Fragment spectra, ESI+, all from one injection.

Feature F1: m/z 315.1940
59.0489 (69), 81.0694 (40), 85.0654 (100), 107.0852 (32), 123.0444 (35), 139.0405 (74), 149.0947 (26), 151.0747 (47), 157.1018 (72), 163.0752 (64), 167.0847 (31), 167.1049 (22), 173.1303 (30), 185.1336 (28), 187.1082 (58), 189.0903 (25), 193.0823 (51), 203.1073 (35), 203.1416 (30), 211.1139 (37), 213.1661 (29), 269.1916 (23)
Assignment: The ion is C20H27O3+. Confidence 0.99. Retention time: 21.9 min.
Peaks:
- m/z 59.0489 C3H7O+
- m/z 81.0694 C6H9+
- m/z 85.0654 C5H9O+
- m/z 107.0852 C8H11+
- m/z 123.0444 C7H7O2+ (C13H20O lost)
- m/z 151.0747 C9H11O2+ (C11H16O lost)
- m/z 157.1018 C12H13+ (C8H14O3 lost)
- m/z 163.0752 C10H11O2+ (C10H16O lost)
- m/z 167.0847 C13H11+ (C7H16O3 lost)
- m/z 185.1336 C14H17+ (C6H10O3 lost)
- m/z 189.0903 C12H13O2+ (C8H14O lost)
- m/z 203.1073 C13H15O2+ (C7H12O lost)

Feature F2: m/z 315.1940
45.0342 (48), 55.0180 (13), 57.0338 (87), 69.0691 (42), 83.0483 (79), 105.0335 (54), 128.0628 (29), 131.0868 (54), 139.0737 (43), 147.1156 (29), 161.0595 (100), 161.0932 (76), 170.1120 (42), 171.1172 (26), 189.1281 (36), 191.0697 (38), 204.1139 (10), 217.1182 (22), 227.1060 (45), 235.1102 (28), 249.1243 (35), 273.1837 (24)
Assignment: The ion is C20H27O3+. Confidence 0.97. Retention time: 22.2 min.
Peaks:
- m/z 45.0342 C2H5O+
- m/z 55.0180 C3H3O+
- m/z 57.0338 C3H5O+
- m/z 69.0691 C5H9+
- m/z 83.0483 C5H7O+
- m/z 105.0335 C7H5O+
- m/z 128.0628 C10H8+•
- m/z 161.0595 C10H9O2+ (C10H18O lost)
- m/z 171.1172 C13H15+ (C7H12O3 lost)
- m/z 189.1281 C13H17O+ (C7H10O2 lost)
- m/z 191.0697 C11H11O3+ (C9H16 lost)
- m/z 204.1139 C13H16O2+•
- m/z 227.1060 C15H15O2+ (C5H12O lost)

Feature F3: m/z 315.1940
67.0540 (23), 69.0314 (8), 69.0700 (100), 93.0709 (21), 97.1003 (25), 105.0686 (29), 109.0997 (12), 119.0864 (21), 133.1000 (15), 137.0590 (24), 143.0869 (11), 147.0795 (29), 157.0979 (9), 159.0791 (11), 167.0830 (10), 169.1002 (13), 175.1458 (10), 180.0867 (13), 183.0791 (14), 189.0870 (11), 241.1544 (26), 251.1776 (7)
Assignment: The ion is C20H27O3+. Confidence 0.97. Retention time: 21.5 min.
Possible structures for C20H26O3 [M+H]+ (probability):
- Jolkinolide A, CC1=C2C(=CC3C4(C)CCCC(C)(C)C4CCC34OC24)OC1=O 0.14
- not listed 0.86
Peaks:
- m/z 67.0540 C5H7+
- m/z 69.0700 C5H9+
- m/z 93.0709 C7H9+
- m/z 97.1003 C7H13+
- m/z 119.0864 C9H11+ (C11H16O3 lost)
- m/z 137.0590 C8H9O2+ (C12H18O lost)

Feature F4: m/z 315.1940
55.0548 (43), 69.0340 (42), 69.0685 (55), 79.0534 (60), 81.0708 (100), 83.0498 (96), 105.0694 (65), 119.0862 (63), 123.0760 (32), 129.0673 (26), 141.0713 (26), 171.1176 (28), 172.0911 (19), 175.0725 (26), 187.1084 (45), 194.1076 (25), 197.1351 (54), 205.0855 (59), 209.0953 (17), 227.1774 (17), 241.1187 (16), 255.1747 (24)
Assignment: The ion is C20H27O3+. Confidence 0.97. Retention time: 22.3 min.
Peaks:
- m/z 55.0548 C4H7+
- m/z 69.0340 C4H5O+
- m/z 79.0534 C6H7+
- m/z 81.0708 C6H9+
- m/z 83.0498 C5H7O+
- m/z 105.0694 C8H9+
- m/z 119.0862 C9H11+ (C11H16O3 lost)
- m/z 171.1176 C13H15+ (C7H12O3 lost)
- m/z 205.0855 C12H13O3+ (C8H14 lost)
- m/z 255.1747 C18H23O+ (C2H4O2 lost)

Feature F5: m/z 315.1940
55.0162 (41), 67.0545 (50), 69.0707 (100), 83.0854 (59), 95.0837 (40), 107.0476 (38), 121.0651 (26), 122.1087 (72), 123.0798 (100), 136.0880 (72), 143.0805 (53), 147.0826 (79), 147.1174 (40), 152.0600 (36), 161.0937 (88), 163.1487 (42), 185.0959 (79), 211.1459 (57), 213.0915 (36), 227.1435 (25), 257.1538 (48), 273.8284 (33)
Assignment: The ion is C20H27O3+. Confidence 0.98. Retention time: 22.3 min.
Possible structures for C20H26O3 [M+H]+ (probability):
- C#CC1(O)CCC2C3CCC4=CC(=O)CCC4(O)C3CCC21C 0.13
- CC(C)=CCCC(C=O)C1CCC(C)C2=C1C(=O)C(C)=CC2=O 0.08
- C#CC1(O)CCC2C3CCC45OC4C(=O)CCC5C3CCC21C 0.07
- not listed 0.72
Peaks:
- m/z 67.0545 C5H7+
- m/z 69.0707 C5H9+
- m/z 83.0854 C6H11+
- m/z 121.0651 C8H9O+ (C12H18O2 lost)
- m/z 123.0798 C8H11O+ (C12H16O2 lost)
- m/z 136.0880 C9H12O+•
- m/z 147.1174 C11H15+ (C9H12O3 lost)
- m/z 163.1487 C12H19+ (C8H8O3 lost)
- m/z 185.0959 C13H13O+ (C7H14O2 lost)
- m/z 213.0915 C14H13O2+ (C6H14O lost)
- m/z 227.1435 C16H19O+ (C4H8O2 lost)
- m/z 257.1538 C17H21O2+ (C3H6O lost)

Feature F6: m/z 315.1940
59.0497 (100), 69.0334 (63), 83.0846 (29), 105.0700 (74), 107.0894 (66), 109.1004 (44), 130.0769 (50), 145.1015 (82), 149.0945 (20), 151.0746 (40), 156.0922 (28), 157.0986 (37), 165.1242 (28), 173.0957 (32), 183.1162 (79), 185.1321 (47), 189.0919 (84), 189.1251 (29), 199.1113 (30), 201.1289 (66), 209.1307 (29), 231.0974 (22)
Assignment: The ion is C20H27O3+. Confidence 0.98. Retention time: 21.3 min.
Peaks:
- m/z 59.0497 C3H7O+
- m/z 69.0334 C4H5O+
- m/z 83.0846 C6H11+
- m/z 105.0700 C8H9+
- m/z 109.1004 C8H13+
- m/z 130.0769 C10H10+•
- m/z 145.1015 C11H13+ (C9H14O3 lost)
- m/z 151.0746 C9H11O2+ (C11H16O lost)
- m/z 173.0957 C12H13O+ (C8H14O2 lost)
- m/z 183.1162 C14H15+ (C6H12O3 lost)
- m/z 185.1321 C14H17+ (C6H10O3 lost)
- m/z 189.0919 C12H13O2+ (C8H14O lost)
- m/z 199.1113 C14H15O+ (C6H12O2 lost)

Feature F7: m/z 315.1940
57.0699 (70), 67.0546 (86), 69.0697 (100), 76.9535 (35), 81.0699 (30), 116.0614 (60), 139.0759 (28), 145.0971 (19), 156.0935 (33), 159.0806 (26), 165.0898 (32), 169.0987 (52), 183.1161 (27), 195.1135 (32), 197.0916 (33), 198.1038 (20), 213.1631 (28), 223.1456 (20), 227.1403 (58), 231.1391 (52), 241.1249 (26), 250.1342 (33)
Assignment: The ion is C20H27O3+. Confidence 0.97. Retention time: 21.4 min.
Peaks:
- m/z 57.0699 C4H9+
- m/z 67.0546 C5H7+
- m/z 69.0697 C5H9+
- m/z 81.0699 C6H9+
- m/z 116.0614 C9H8+•
- m/z 139.0759 C8H11O2+ (C12H16O lost)
- m/z 156.0935 C12H12+•
- m/z 159.0806 C11H11O+ (C9H16O2 lost)
- m/z 183.1161 C14H15+ (C6H12O3 lost)
- m/z 198.1038 C14H14O+•
- m/z 213.1631 C16H21+ (C4H6O3 lost)
- m/z 231.1391 C15H19O2+ (C5H8O lost)
- m/z 250.1342 C18H18O+•

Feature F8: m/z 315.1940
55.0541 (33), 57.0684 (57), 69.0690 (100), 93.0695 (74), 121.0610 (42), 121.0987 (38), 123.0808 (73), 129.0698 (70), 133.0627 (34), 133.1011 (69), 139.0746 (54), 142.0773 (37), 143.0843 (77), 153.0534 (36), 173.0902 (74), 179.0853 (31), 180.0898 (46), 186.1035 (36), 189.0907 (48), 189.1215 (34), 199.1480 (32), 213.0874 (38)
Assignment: The ion is C20H27O3+. Confidence 0.96. Retention time: 22.1 min.
Possible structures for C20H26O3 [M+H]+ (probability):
- Jolkinolide A, CC1=C2C(=CC3C4(C)CCCC(C)(C)C4CCC34OC24)OC1=O 0.10
- not listed 0.90
Peaks:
- m/z 55.0541 C4H7+
- m/z 69.0690 C5H9+
- m/z 93.0695 C7H9+
- m/z 123.0808 C8H11O+ (C12H16O2 lost)
- m/z 129.0698 C10H9+ (C10H18O3 lost)
- m/z 133.1011 C10H13+ (C10H14O3 lost)
- m/z 139.0746 C8H11O2+ (C12H16O lost)
- m/z 142.0773 C11H10+•
- m/z 186.1035 C13H14O+•
- m/z 189.0907 C12H13O2+ (C8H14O lost)
- m/z 199.1480 C15H19+ (C5H8O3 lost)

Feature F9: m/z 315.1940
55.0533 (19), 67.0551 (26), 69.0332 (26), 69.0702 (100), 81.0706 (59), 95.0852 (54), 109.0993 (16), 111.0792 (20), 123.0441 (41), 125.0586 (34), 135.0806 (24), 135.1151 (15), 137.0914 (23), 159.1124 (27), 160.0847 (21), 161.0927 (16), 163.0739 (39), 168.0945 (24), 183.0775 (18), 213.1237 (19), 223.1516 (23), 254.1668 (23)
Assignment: The ion is C20H27O3+. Confidence 0.99. Retention time: 21.6 min.
Possible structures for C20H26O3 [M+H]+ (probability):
- 4-Oxoretinoic acid, CC(C=CC1=C(C)C(=O)CCC1(C)C)=CC=CC(C)=CC(=O)O 0.19
- CC(C)=CCCC(C)=CC1CC1(C=O)C1CC=C(C=O)C1C=O 0.08
- CC(C)=CCCC(C)=CC1CC12COC(=O)C1C(C=O)=CCC12 0.04
- not listed 0.69
Peaks:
- m/z 55.0533 C4H7+
- m/z 67.0551 C5H7+
- m/z 69.0332 C4H5O+
- m/z 69.0702 C5H9+
- m/z 81.0706 C6H9+
- m/z 95.0852 C7H11+
- m/z 123.0441 C7H7O2+ (C13H20O lost)
- m/z 135.0806 C9H11O+ (C11H16O2 lost)
- m/z 254.1668 C18H22O+•

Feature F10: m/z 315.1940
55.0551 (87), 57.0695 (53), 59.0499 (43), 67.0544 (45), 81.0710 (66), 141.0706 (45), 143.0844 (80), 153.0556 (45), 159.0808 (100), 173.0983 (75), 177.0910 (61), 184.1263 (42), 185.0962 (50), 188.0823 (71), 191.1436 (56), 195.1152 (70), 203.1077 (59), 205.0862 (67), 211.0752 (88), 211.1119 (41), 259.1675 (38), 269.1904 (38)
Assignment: The ion is C20H27O3+. Confidence 0.99. Retention time: 21.2 min.
Possible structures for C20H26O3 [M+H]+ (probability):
- Jolkinolide A, CC1=C2C(=CC3C4(C)CCCC(C)(C)C4CCC34OC24)OC1=O 0.10
- not listed 0.90
Peaks:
- m/z 55.0551 C4H7+
- m/z 57.0695 C4H9+
- m/z 59.0499 C3H7O+
- m/z 67.0544 C5H7+
- m/z 141.0706 C11H9+ (C9H18O3 lost)
- m/z 153.0556 C8H9O3+ (C12H18 lost)
- m/z 159.0808 C11H11O+ (C9H16O2 lost)
- m/z 177.0910 C11H13O2+ (C9H14O lost)
- m/z 185.0962 C13H13O+ (C7H14O2 lost)
- m/z 188.0823 C12H12O2+•
- m/z 191.1436 C13H19O+ (C7H8O2 lost)
- m/z 203.1077 C13H15O2+ (C7H12O lost)
- m/z 205.0862 C12H13O3+ (C8H14 lost)
- m/z 211.1119 C15H15O+ (C5H12O2 lost)
- m/z 269.1904 C19H25O+ (CH2O2 lost)

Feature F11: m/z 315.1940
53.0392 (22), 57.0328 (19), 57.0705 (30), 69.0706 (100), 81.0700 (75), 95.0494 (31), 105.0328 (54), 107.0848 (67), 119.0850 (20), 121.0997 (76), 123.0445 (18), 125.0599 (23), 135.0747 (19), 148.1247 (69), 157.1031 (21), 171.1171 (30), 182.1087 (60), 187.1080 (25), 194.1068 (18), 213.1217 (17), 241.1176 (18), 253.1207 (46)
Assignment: The ion is C20H27O3+. Confidence 0.97. Retention time: 21.7 min.
Possible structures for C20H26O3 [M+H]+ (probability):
- Jolkinolide A, CC1=C2C(=CC3C4(C)CCCC(C)(C)C4CCC34OC24)OC1=O 0.07
- CC(C)=CCCC(C)=CC1CC1(C=O)C1CC=C(C=O)C1C=O 0.07
- not listed 0.86
Peaks:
- m/z 53.0392 C4H5+
- m/z 57.0328 C3H5O+
- m/z 57.0705 C4H9+
- m/z 69.0706 C5H9+
- m/z 81.0700 C6H9+
- m/z 95.0494 C6H7O+
- m/z 105.0328 C7H5O+
- m/z 107.0848 C8H11+
- m/z 119.0850 C9H11+ (C11H16O3 lost)
- m/z 123.0445 C7H7O2+ (C13H20O lost)
- m/z 125.0599 C7H9O2+ (C13H18O lost)
- m/z 148.1247 C11H16+•
- m/z 171.1171 C13H15+ (C7H12O3 lost)
- m/z 182.1087 C14H14+•

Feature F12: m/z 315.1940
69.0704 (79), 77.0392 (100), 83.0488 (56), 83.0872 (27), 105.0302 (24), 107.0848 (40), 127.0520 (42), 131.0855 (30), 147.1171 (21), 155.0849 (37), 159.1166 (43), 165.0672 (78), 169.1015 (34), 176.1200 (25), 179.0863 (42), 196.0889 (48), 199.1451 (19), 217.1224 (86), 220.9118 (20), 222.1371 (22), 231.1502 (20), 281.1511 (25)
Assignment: The ion is C20H27O3+. Confidence 0.97. Retention time: 21.1 min.
Peaks:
- m/z 69.0704 C5H9+
- m/z 77.0392 C6H5+
- m/z 83.0488 C5H7O+
- m/z 107.0848 C8H11+
- m/z 131.0855 C10H11+ (C10H16O3 lost)
- m/z 147.1171 C11H15+ (C9H12O3 lost)
- m/z 155.0849 C12H11+ (C8H16O3 lost)
- m/z 159.1166 C12H15+ (C8H12O3 lost)
- m/z 169.1015 C13H13+ (C7H14O3 lost)
- m/z 176.1200 C12H16O+•
- m/z 196.0889 C14H12O+•
- m/z 217.1224 C14H17O2+ (C6H10O lost)

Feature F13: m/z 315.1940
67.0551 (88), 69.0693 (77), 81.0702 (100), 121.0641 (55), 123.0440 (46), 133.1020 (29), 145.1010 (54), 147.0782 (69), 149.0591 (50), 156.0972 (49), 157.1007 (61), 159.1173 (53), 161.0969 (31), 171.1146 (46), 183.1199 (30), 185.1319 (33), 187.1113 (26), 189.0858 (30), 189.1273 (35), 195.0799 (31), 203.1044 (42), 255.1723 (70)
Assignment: The ion is C20H27O3+. Confidence 0.98. Retention time: 22.0 min.
Peaks:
- m/z 67.0551 C5H7+
- m/z 69.0693 C5H9+
- m/z 81.0702 C6H9+
- m/z 121.0641 C8H9O+ (C12H18O2 lost)
- m/z 123.0440 C7H7O2+ (C13H20O lost)
- m/z 133.1020 C10H13+ (C10H14O3 lost)
- m/z 145.1010 C11H13+ (C9H14O3 lost)
- m/z 149.0591 C9H9O2+ (C11H18O lost)
- m/z 157.1007 C12H13+ (C8H14O3 lost)
- m/z 159.1173 C12H15+ (C8H12O3 lost)
- m/z 161.0969 C11H13O+ (C9H14O2 lost)
- m/z 185.1319 C14H17+ (C6H10O3 lost)
- m/z 187.1113 C13H15O+ (C7H12O2 lost)
- m/z 189.1273 C13H17O+ (C7H10O2 lost)

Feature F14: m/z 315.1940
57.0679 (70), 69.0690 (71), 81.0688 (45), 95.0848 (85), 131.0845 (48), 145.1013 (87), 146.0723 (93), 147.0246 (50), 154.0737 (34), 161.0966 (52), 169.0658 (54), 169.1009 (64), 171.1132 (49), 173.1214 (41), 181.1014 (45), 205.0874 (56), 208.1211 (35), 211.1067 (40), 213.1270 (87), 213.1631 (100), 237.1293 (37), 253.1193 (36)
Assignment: The ion is C20H27O3+. Confidence 0.98. Retention time: 22.1 min.
Peaks:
- m/z 69.0690 C5H9+
- m/z 95.0848 C7H11+
- m/z 145.1013 C11H13+ (C9H14O3 lost)
- m/z 146.0723 C10H10O+•
- m/z 161.0966 C11H13O+ (C9H14O2 lost)
- m/z 169.0658 C12H9O+ (C8H18O2 lost)
- m/z 169.1009 C13H13+ (C7H14O3 lost)
- m/z 181.1014 C14H13+ (C6H14O3 lost)
- m/z 213.1270 C15H17O+ (C5H10O2 lost)
- m/z 213.1631 C16H21+ (C4H6O3 lost)

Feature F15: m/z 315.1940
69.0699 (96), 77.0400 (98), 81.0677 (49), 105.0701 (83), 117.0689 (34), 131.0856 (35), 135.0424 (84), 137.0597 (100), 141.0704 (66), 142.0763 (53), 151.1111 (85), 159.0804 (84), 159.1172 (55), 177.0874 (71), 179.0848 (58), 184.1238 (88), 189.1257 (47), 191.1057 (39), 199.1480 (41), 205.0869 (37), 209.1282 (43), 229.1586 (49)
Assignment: The ion is C20H27O3+. Confidence 0.97. Retention time: 21.6 min.
Peaks:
- m/z 69.0699 C5H9+
- m/z 105.0701 C8H9+
- m/z 117.0689 C9H9+ (C11H18O3 lost)
- m/z 131.0856 C10H11+ (C10H16O3 lost)
- m/z 137.0597 C8H9O2+ (C12H18O lost)
- m/z 141.0704 C11H9+ (C9H18O3 lost)
- m/z 151.1111 C10H15O+ (C10H12O2 lost)
- m/z 159.0804 C11H11O+ (C9H16O2 lost)
- m/z 159.1172 C12H15+ (C8H12O3 lost)
- m/z 184.1238 C14H16+•
- m/z 199.1480 C15H19+ (C5H8O3 lost)
- m/z 205.0869 C12H13O3+ (C8H14 lost)
- m/z 229.1586 C16H21O+ (C4H6O2 lost)

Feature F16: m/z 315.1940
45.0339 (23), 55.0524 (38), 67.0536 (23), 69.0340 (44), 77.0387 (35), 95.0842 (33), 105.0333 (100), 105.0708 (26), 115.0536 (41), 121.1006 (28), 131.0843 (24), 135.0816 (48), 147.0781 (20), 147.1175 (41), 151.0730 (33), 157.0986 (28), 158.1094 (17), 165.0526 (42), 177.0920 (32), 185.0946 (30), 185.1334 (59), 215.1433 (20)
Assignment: The ion is C20H27O3+. Confidence 0.97. Retention time: 22.3 min.
Peaks:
- m/z 45.0339 C2H5O+
- m/z 67.0536 C5H7+
- m/z 69.0340 C4H5O+
- m/z 77.0387 C6H5+
- m/z 105.0333 C7H5O+
- m/z 105.0708 C8H9+
- m/z 115.0536 C9H7+
- m/z 147.1175 C11H15+ (C9H12O3 lost)
- m/z 158.1094 C12H14+•
- m/z 177.0920 C11H13O2+ (C9H14O lost)
- m/z 185.1334 C14H17+ (C6H10O3 lost)
- m/z 215.1433 C15H19O+ (C5H8O2 lost)

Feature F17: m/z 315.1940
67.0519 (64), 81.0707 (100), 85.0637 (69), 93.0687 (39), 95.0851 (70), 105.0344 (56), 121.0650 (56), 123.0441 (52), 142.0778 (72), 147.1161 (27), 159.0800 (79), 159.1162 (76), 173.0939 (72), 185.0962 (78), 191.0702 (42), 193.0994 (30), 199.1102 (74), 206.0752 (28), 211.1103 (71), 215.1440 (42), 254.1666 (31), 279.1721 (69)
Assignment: The ion is C20H27O3+. Confidence 0.98. Retention time: 21.7 min.
Possible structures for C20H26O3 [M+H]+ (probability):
- CC(=O)OC12C=CC(=O)C=C1CCC1C3CCCC3(C)CCC12 0.13
- not listed 0.87
Peaks:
- m/z 81.0707 C6H9+
- m/z 95.0851 C7H11+
- m/z 105.0344 C7H5O+
- m/z 121.0650 C8H9O+ (C12H18O2 lost)
- m/z 123.0441 C7H7O2+ (C13H20O lost)
- m/z 142.0778 C11H10+•
- m/z 147.1161 C11H15+ (C9H12O3 lost)
- m/z 159.0800 C11H11O+ (C9H16O2 lost)
- m/z 159.1162 C12H15+ (C8H12O3 lost)
- m/z 185.0962 C13H13O+ (C7H14O2 lost)
- m/z 191.0702 C11H11O3+ (C9H16 lost)
- m/z 215.1440 C15H19O+ (C5H8O2 lost)
- m/z 254.1666 C18H22O+•

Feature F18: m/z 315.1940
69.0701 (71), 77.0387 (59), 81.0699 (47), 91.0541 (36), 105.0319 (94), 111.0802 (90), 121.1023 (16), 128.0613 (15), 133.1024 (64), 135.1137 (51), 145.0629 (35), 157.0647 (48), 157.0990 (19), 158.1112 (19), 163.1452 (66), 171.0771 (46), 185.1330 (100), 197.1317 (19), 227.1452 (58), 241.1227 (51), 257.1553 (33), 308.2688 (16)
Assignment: The ion is C20H27O3+. Confidence 0.97. Retention time: 21.8 min.
Peaks:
- m/z 69.0701 C5H9+
- m/z 77.0387 C6H5+
- m/z 81.0699 C6H9+
- m/z 91.0541 C7H7+
- m/z 111.0802 C7H11O+
- m/z 128.0613 C10H8+•
- m/z 157.0647 C11H9O+ (C9H18O2 lost)
- m/z 185.1330 C14H17+ (C6H10O3 lost)
- m/z 197.1317 C15H17+ (C5H10O3 lost)
- m/z 241.1227 C16H17O2+ (C4H10O lost)

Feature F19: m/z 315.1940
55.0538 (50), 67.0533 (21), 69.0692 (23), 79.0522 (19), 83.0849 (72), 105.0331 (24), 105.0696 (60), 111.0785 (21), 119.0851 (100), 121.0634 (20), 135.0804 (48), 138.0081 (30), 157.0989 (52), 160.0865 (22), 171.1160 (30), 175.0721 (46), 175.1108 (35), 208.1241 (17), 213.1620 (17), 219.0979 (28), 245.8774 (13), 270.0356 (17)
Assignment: The ion is C20H27O3+. Confidence 0.98. Retention time: 21.8 min.
Peaks:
- m/z 55.0538 C4H7+
- m/z 69.0692 C5H9+
- m/z 83.0849 C6H11+
- m/z 105.0331 C7H5O+
- m/z 105.0696 C8H9+
- m/z 119.0851 C9H11+ (C11H16O3 lost)
- m/z 135.0804 C9H11O+ (C11H16O2 lost)
- m/z 171.1160 C13H15+ (C7H12O3 lost)
- m/z 208.1241 C16H16+•

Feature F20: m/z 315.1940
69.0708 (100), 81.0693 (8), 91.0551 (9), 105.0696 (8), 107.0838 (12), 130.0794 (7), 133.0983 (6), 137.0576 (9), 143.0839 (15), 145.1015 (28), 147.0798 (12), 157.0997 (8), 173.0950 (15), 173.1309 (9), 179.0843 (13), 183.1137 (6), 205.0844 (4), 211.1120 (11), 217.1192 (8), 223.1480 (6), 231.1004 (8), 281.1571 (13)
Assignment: The ion is C20H27O3+. Confidence 0.94. Retention time: 21.8 min.
Peaks:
- m/z 69.0708 C5H9+
- m/z 81.0693 C6H9+
- m/z 91.0551 C7H7+
- m/z 105.0696 C8H9+
- m/z 145.1015 C11H13+ (C9H14O3 lost)
- m/z 147.0798 C10H11O+ (C10H16O2 lost)
- m/z 211.1120 C15H15O+ (C5H12O2 lost)
- m/z 223.1480 C17H19+ (C3H8O3 lost)

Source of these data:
Organism or sample type: Sandwithia guyanensis
Instrument: 6520 Quadrupole Time-of-Flight LC/MS
Preparation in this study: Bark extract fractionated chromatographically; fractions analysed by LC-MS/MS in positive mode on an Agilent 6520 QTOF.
Sample: material: bark; fraction: F5
Title: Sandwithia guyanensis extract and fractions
